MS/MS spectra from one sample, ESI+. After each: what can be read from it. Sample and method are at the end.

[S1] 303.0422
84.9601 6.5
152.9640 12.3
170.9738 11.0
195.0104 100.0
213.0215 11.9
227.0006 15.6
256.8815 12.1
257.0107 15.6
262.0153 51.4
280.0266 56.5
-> Not annotated. Eluted at 169 s.

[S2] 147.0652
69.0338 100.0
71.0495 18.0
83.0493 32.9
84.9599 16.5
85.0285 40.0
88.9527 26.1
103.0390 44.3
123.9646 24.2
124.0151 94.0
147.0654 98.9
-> Composition C6H11O4+; not identified further. Estimated probability 1.00. Eluted at 105 s.
Candidates, with the chance of each: Isosorbide, OC1COC2C(O)COC12 as [M+H]+ (21%); 1,5-anhydro-glucitol, OCC1OCC(O)C(O)C1O as [M+H-H2O]+ (8%); Arabino-2-deoxyhexose, OCC1OC(O)CC(O)C1O as [M+H-H2O]+ (7%); 2-[(1R)-1,2-dihydroxyethyl]oxolane-3,4-diol, OCC(O)C1OCC(O)C1O as [M+H-H2O]+ (5%); 5-[(1R)-1,2-dihydroxyethyl]oxolane-2,4-diol, OCC(O)C1OC(O)CC1O as [M+H-H2O]+ (3%); other (56%)
Assigned peaks: m/z 147.0654 C6H11O4+ precursor; m/z 103.0390 C4H7O3+; m/z 85.0285 C4H5O2+; m/z 83.0493 C5H7O+; m/z 71.0495 C4H7O+; m/z 69.0338 C4H5O+

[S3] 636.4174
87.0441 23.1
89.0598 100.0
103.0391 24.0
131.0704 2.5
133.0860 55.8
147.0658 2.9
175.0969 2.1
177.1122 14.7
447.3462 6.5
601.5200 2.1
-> Likely formula C28H58O14 ([M+NH4]+, ion C28H62NO14+). Estimated probability 0.92. Eluted at 131 s.
Candidates for C28H58O14 [M+NH4]+, with the chance of each: CCOCCOCCOCCOCCOCCOCCOCCOCCOCCOCCOCCOCCOCCO (19%); OCCOCCOCCOCCOCCOCCOCCCCOCCOCCOCCOCCOCCOCCO (in silico) (13%); other (68%)
Assigned peaks: m/z 177.1122 C8H17O4+; m/z 133.0860 C6H13O3+; m/z 103.0391 C4H7O3+; m/z 89.0598 C4H9O2+; m/z 87.0441 C4H7O2+

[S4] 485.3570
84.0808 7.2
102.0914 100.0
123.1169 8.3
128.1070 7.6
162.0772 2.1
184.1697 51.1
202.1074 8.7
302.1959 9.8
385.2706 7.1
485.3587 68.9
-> Likely formula C26H48N2O6 ([M+H]+, ion C26H49N2O6+). Class: Piperidines. Estimated probability 0.98. Eluted at 100 s.
Candidates for C26H48N2O6 [M+H]+, with the chance of each: CC1(C)CC(OC(=O)CCC(=O)OC2CC(C)(C)N(CCO)C(C)(C)C2)CC(C)(C)N1CCO (49%); CCON1C(C)(C)CC(OC(=O)CCC(=O)OC2CC(C)(C)N(OCC)C(C)(C)C2)CC1(C)C (5%); other (46%)
Assigned peaks: m/z 485.3587 C26H49N2O6+ precursor; m/z 385.2706 C20H37N2O5+; m/z 302.1959 C15H28NO5+; m/z 202.1074 C9H16NO4+; m/z 184.1697 C11H22NO+; m/z 128.1070 C7H14NO+; m/z 123.1169 C9H15+; m/z 102.0914 C5H12NO+; m/z 84.0808 C5H10N+

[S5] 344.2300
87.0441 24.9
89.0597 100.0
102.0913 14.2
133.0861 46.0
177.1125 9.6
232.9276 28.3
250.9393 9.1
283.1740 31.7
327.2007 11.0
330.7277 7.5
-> heptaethylene glycol, OCCOCCOCCOCCOCCOCCOCCO; C14H30O8, [M+NH4]+. No standard was run. Estimated probability 0.90. Eluted at 89 s.
Candidates for C14H30O8 [M+NH4]+, with the chance of each: heptaethylene glycol, OCCOCCOCCOCCOCCOCCOCCO (90%); other (10%)
Assigned peaks: m/z 327.2007 C14H31O8+; m/z 283.1740 C12H27O7+ from *OCCOCCOCCOCCOCCOCCO; m/z 177.1125 C8H17O4+ from *CCOCCOCCOCCO; m/z 133.0861 C6H13O3+ from *CCOCCOCCO; m/z 89.0597 C4H9O2+ from *CCOCCO; m/z 87.0441 C4H7O2+

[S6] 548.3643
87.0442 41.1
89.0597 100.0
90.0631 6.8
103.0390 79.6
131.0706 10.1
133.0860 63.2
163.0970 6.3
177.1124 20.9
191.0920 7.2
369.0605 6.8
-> Likely formula C24H50O12 ([M+NH4]+, ion C24H54NO12+). Estimated probability 0.93. Eluted at 124 s.
Assigned peaks: m/z 191.0920 C8H15O5+; m/z 177.1124 C8H17O4+; m/z 163.0970 C7H15O4+; m/z 133.0860 C6H13O3+; m/z 131.0706 C6H11O3+; m/z 103.0390 C4H7O3+; m/z 89.0597 C4H9O2+; m/z 87.0442 C4H7O2+

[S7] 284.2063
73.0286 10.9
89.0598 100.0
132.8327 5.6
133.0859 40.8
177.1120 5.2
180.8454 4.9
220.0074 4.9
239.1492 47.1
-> Likely formula C12H26O6 ([M+NH4]+, ion C12H30NO6+). Estimated probability 0.91. Eluted at 77 s.
Candidates for C12H26O6 [M+NH4]+, with the chance of each: 3,6,9,12,15-Pentaoxaheptadecan-1-ol, CCOCCOCCOCCOCCOCCO (54%); other (46%)
Assigned peaks: m/z 239.1492 C10H23O6+; m/z 133.0859 C6H13O3+; m/z 89.0598 C4H9O2+; m/z 73.0286 C3H5O2+

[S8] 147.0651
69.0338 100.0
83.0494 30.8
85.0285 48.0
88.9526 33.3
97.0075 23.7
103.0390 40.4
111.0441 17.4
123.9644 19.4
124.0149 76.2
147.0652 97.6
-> Composition C6H11O4+; not identified further. Estimated probability 1.00. Eluted at 82 s.
Assigned peaks: m/z 147.0652 C6H11O4+ precursor; m/z 111.0441 C6H7O2+; m/z 103.0390 C4H7O3+; m/z 85.0285 C4H5O2+; m/z 83.0494 C5H7O+; m/z 69.0338 C4H5O+

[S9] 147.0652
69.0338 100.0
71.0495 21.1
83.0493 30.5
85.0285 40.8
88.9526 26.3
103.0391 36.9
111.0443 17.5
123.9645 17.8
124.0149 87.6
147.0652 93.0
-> Composition C6H11O4+; not identified further. Estimated probability 1.00. Eluted at 92 s.
Candidates, with the chance of each: Isosorbide, OC1COC2C(O)COC12 as [M+H]+ (21%); 1,5-anhydro-glucitol, OCC1OCC(O)C(O)C1O as [M+H-H2O]+ (8%); Arabino-2-deoxyhexose, OCC1OC(O)CC(O)C1O as [M+H-H2O]+ (7%); 2-[(1R)-1,2-dihydroxyethyl]oxolane-3,4-diol, OCC(O)C1OCC(O)C1O as [M+H-H2O]+ (5%); 5-[(1R)-1,2-dihydroxyethyl]oxolane-2,4-diol, OCC(O)C1OC(O)CC1O as [M+H-H2O]+ (3%); other (56%)
Assigned peaks: m/z 147.0652 C6H11O4+ precursor; m/z 111.0443 C6H7O2+; m/z 103.0391 C4H7O3+; m/z 85.0285 C4H5O2+; m/z 83.0493 C5H7O+; m/z 71.0495 C4H7O+; m/z 69.0338 C4H5O+

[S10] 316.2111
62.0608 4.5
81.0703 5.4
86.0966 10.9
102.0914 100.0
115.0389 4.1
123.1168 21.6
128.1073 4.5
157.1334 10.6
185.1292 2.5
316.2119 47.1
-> Likely formula C16H29NO5 ([M+H]+, ion C16H30NO5+). Estimated probability 0.96. Eluted at 115 s.
Candidates for C16H29NO5 [M+H]+, with the chance of each: COC(=O)CCC(=O)OCCN1C(C)(C)CC(O)CC1(C)C (10%); CC1(C)CC(OC(=O)CCCC(=O)O)CC(C)(C)N1CCO (in silico) (4%); COC(=O)CCC(=O)OC1CC(C)(C)N(CCO)C(C)(C)C1 (in silico) (4%); other (82%)
Assigned peaks: m/z 316.2119 C16H30NO5+ precursor; m/z 128.1073 C7H14NO+; m/z 123.1168 C9H15+; m/z 115.0389 C5H7O3+; m/z 102.0914 C5H12NO+; m/z 86.0966 C5H12N+; m/z 81.0703 C6H9+; m/z 62.0608 C2H8NO+

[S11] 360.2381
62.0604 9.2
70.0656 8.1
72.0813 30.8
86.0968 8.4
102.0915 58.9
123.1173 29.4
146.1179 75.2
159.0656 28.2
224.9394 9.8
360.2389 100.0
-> Likely formula C18H33NO6 ([M+H]+, ion C18H34NO6+). Estimated probability 0.94. Eluted at 113 s.
Candidates for C18H33NO6 [M+H]+, with the chance of each: COC(=O)CCC(=O)OC1CC(C)(C)N(OCC(C)(C)O)C(C)(C)C1 (4%); CC(C)(O)CON1C(C)(C)CC(OC(=O)CCCC(=O)O)CC1(C)C (3%); CC1(C)CC(O)CC(C)(C)N1CCOCCOC(=O)CCCC(=O)O (in silico) (3%); other (90%)
Assigned peaks: m/z 360.2389 C18H34NO6+ precursor; m/z 159.0656 C7H11O4+; m/z 146.1179 C7H16NO2+; m/z 123.1173 C9H15+; m/z 102.0915 C5H12NO+; m/z 86.0968 C5H12N+; m/z 72.0813 C4H10N+; m/z 70.0656 C4H8N+; m/z 62.0604 C2H8NO+

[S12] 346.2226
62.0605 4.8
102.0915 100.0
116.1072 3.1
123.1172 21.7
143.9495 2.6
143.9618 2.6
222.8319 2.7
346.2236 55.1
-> Likely formula C17H31NO6 ([M+H]+, ion C17H32NO6+). Estimated probability 0.97. Eluted at 77 s.
Candidates for C17H31NO6 [M+H]+, with the chance of each: CC1(C)CC(OC(=O)CCC(=O)OCCO)CC(C)(C)N1CCO (in silico) (16%); CC1(C)CC(OCCOC(=O)CCC(=O)O)CC(C)(C)N1CCO (in silico) (5%); other (79%)
Assigned peaks: m/z 346.2236 C17H32NO6+ precursor; m/z 123.1172 C9H15+; m/z 102.0915 C5H12NO+; m/z 62.0605 C2H8NO+

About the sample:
Source given for the study: environmental samples
MS platform: Q Exactive
Preparation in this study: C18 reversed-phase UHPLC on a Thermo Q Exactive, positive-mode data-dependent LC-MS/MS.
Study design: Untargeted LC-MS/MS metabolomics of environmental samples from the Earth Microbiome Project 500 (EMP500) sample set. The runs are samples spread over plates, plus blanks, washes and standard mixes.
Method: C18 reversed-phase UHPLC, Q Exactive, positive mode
Data set: EMP 500 Metabolomics
MassIVE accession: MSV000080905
